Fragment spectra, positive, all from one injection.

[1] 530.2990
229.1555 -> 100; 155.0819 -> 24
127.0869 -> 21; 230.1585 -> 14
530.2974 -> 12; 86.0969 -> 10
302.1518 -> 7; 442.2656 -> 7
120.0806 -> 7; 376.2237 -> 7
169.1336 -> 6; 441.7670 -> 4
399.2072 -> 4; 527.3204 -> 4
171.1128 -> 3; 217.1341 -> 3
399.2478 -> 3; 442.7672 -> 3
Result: Ion C27H40N5O6+, likely [M+H]+ of C27H39N5O6; structure open. RT = 2.7 min.
Peak formulas, by exact mass: 530.2974 C27H40N5O6+ (precursor); 442.2656 C20H36N5O6+ loss of C7H4; 376.2237 C20H30N3O4+; 229.1555 C11H21N2O3+; 169.1336 C9H17N2O+; 155.0819 C7H11N2O2+; 127.0869 C6H11N2O+; 86.0969 C5H12N+
Ranked candidates for C27H39N5O6 [M+H]+: CCC(C)C(NC(=O)C1CCCN1C(=O)C(Cc1ccccc1)NC(=O)C1CCCN1C(=O)CN)C(=O)O, p=49%; CC(C)CC(NC(=O)C1CCCN1C(=O)C(Cc1ccccc1)NC(=O)C1CCCN1C(=O)CN)C(=O)O, p=21%; something else, p=30%

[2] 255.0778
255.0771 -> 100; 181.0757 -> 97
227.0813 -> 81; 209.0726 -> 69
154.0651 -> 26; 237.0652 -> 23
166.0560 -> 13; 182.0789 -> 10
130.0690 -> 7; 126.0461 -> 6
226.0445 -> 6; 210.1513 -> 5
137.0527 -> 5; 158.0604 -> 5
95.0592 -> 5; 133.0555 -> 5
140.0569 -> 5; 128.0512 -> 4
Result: Ion C14H11N2O3+, likely [M+H]+ of C14H10N2O3; structure open. RT = 3.1 min.
Peak formulas, by exact mass: 255.0771 C14H11N2O3+ (precursor); 237.0652 C14H9N2O2+ loss of H2O; 227.0813 C13H11N2O2+ loss of CO; 181.0757 C12H9N2+ loss of C2H2O3; 158.0604 C10H8NO+ loss of C4H3NO2; 154.0651 C11H8N+
Ranked candidates for C14H10N2O3 [M+H]+: 9H-Pyrido(3,4-b)indole-3-carboxylic acid, 1-acetyl-, CC(=O)c1nc(C(=O)O)cc2c1[nH]c1ccccc12, p=15%; O=C(O)c1cc2c([nH]c3ccccc32)c(C=CO)n1 (in silico), p=10%; something else, p=75%

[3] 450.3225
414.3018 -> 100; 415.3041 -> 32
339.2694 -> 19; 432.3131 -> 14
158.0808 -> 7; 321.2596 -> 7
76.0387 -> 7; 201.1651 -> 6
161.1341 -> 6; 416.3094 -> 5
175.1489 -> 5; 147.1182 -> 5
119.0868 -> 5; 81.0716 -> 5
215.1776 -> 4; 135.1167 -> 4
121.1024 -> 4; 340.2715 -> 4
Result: Glycoursodeoxycholic acid, CC(CCC(=O)NCC(=O)O)C1CCC2C3C(O)CC4CC(O)CCC4(C)C3CCC12C or a close isomer (C26H43NO5, [M+H]+). RT = 3.2 min.
Peak formulas, by exact mass: 432.3131 C26H42NO4+ loss of H2O; 414.3018 C26H40NO3+ loss of 2 H2O; 339.2694 C24H35O+; 321.2596 C24H33+; 201.1651 C15H21+; 175.1489 C13H19+; 158.0808 C7H12NO3+; 119.0868 C9H11+; 76.0387 C2H6NO2+

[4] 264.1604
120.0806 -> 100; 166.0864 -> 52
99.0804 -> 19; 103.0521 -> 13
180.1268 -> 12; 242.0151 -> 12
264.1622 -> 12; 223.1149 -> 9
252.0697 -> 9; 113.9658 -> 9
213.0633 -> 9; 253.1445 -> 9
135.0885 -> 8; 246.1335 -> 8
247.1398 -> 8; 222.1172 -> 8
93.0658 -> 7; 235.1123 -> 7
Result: Ion C15H22NO3+, likely [M+H]+ of C15H21NO3; structure open. RT = 3.3 min.
Peak formulas, by exact mass: 264.1622 C15H22NO3+ (precursor); 166.0864 C9H12NO2+ loss of C6H10O; 99.0804 C6H11O+
Ranked candidates for C15H21NO3 [M+H]+: 2-(4-methylpentanoylamino)-3-phenylpropanoic acid, CC(C)CCC(=O)NC(Cc1ccccc1)C(=O)O, p=34%; Phe-C6:0, CCCCCC(=O)NC(Cc1ccccc1)C(=O)O, p=13%; 2-(3-methylpentanoylamino)-3-phenylpropanoic acid, CCC(C)CC(=O)NC(Cc1ccccc1)C(=O)O (in silico), p=3%; something else, p=50%

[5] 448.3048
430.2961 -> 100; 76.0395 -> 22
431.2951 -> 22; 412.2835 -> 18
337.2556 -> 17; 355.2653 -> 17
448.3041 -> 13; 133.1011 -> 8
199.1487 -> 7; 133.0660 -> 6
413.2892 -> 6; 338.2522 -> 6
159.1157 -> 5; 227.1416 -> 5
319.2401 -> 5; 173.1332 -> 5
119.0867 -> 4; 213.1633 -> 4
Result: Ion C26H42NO5+, likely [M+H]+ of C26H41NO5; structure open. RT = 3.3 min.
Peak formulas, by exact mass: 448.3041 C26H42NO5+ (precursor); 430.2961 C26H40NO4+ loss of H2O; 412.2835 C26H38NO3+ loss of 2 H2O; 355.2653 C24H35O2+ loss of C2H7NO3; 319.2401 C24H31+; 227.1416 C16H19O+; 213.1633 C16H21+; 199.1487 C15H19+; 173.1332 C13H17+; 159.1157 C12H15+; 133.1011 C10H13+; 133.0660 C9H9O+; 119.0867 C9H11+; 76.0395 C2H6NO2+

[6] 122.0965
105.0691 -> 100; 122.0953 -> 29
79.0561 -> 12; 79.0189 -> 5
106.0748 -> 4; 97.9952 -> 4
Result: Ion formula C8H12N+; adduct and structure open. RT = 3.7 min.
Peak formulas, by exact mass: 122.0953 C8H12N+ (precursor); 105.0691 C8H9+ loss of NH3

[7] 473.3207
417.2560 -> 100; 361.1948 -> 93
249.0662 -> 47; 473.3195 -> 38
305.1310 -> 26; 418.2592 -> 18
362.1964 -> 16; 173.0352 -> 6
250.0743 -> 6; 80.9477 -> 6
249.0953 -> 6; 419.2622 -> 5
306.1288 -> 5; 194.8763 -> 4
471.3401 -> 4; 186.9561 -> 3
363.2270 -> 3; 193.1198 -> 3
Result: Ion C29H46O3P+, likely [M+H]+ of C29H45O3P; structure open. RT = 7.6 min.
Peak formulas, by exact mass: 473.3195 C29H46O3P+ (precursor); 417.2560 C25H38O3P+ loss of C4H8; 361.1948 C21H30O3P+; 305.1310 C17H22O3P+; 249.0662 C13H14O3P+; 173.0352 C7H10O3P+
Ranked candidates for C29H45O3P [M+H]+: CC(C)(C)c1ccc(OP(C)(=O)Oc2ccc(C(C)(C)C)cc2C(C)(C)C)c(C(C)(C)C)c1, p=25%; bis(2,4-ditert-butylphenyl) methyl phosphite, COP(Oc1ccc(C(C)(C)C)cc1C(C)(C)C)Oc1ccc(C(C)(C)C)cc1C(C)(C)C, p=14%; Cc1cc(C(C)(C)C)c(OP(O)Oc2ccc(C(C)(C)C)cc2C(C)(C)C)c(C(C)(C)C)c1, p=11%; something else, p=50%

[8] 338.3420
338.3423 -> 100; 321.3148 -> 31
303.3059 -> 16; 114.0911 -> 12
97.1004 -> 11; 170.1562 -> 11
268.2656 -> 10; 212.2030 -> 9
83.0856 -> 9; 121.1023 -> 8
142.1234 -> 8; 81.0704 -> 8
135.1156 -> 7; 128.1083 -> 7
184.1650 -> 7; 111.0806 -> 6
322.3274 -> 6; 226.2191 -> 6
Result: Ion C22H44NO+, likely [M+H]+ of C22H43NO; structure open. Class: Fatty Acyls. RT = 7.8 min.
Peak formulas, by exact mass: 338.3423 C22H44NO+ (precursor); 321.3148 C22H41O+ loss of NH3; 303.3059 C22H39+ loss of H2O + NH3; 268.2656 C17H34NO+ loss of C5H10; 142.1234 C8H16NO+; 135.1156 C10H15+; 121.1023 C9H13+; 114.0911 C6H12NO+; 111.0806 C7H11O+; 97.1004 C7H13+; 83.0856 C6H11+; 81.0704 C6H9+

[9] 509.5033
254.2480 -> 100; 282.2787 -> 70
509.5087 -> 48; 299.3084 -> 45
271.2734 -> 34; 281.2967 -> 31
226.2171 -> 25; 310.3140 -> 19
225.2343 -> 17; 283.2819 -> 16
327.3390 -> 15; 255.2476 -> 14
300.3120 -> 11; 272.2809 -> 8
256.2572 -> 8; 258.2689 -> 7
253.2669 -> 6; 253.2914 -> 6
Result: Ion C32H65N2O2+, likely [M+H]+ of C32H64N2O2; structure open. RT = 9.3 min.
Peak formulas, by exact mass: 509.5087 C32H65N2O2+ (precursor); 327.3390 C20H43N2O+; 282.2787 C18H36NO+; 281.2967 C18H37N2+; 271.2734 C16H35N2O+; 254.2480 C16H32NO+; 226.2171 C14H28NO+; 225.2343 C14H29N2+
Ranked candidates for C32H64N2O2 [M+H]+: N-[2-(tetradecanoylamino)ethyl]hexadecanamide, CCCCCCCCCCCCCCCC(=O)NCCNC(=O)CCCCCCCCCCCCC, p=50%; something else, p=50%

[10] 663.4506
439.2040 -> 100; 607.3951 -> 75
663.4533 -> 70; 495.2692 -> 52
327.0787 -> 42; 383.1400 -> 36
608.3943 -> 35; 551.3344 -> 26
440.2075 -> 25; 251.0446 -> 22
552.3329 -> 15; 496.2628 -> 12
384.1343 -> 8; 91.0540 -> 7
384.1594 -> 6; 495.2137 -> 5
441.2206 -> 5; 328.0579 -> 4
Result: Level 3: C42H63O4P | [M+H]+ | Tris(2,4-di-tert-butylphenyl)phosphate or isomer | C(C)(C)(C)c1ccc(OP(=O)(Oc2ccc(C(C)(C)C)cc2C(C)(C)C)Oc2ccc(C(C)(C)C)cc2C(C)(C)C)c(C(C)(C)C)c1. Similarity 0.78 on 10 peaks. RT = 9.6 min.
Peak formulas, by exact mass: 663.4533 C42H64O4P+ (precursor); 608.3943 C38H57O4P+•; 607.3951 C38H56O4P+ loss of C4H8; 552.3329 C34H49O4P+•; 495.2692 C30H40O4P+; 439.2040 C26H32O4P+; 383.1400 C22H24O4P+

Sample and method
Organism listed for the study: Homo sapiens
Mass spectrometer: maXis
Medium: brain heart infusion broth
Setting: anaerobic
Strain: Fusobacterium nucleatum CTI-05
Extract: SPE, 100% methanol elution
Method: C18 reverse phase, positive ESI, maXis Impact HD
Material: culture supernatant
Study: HMP cultures full set
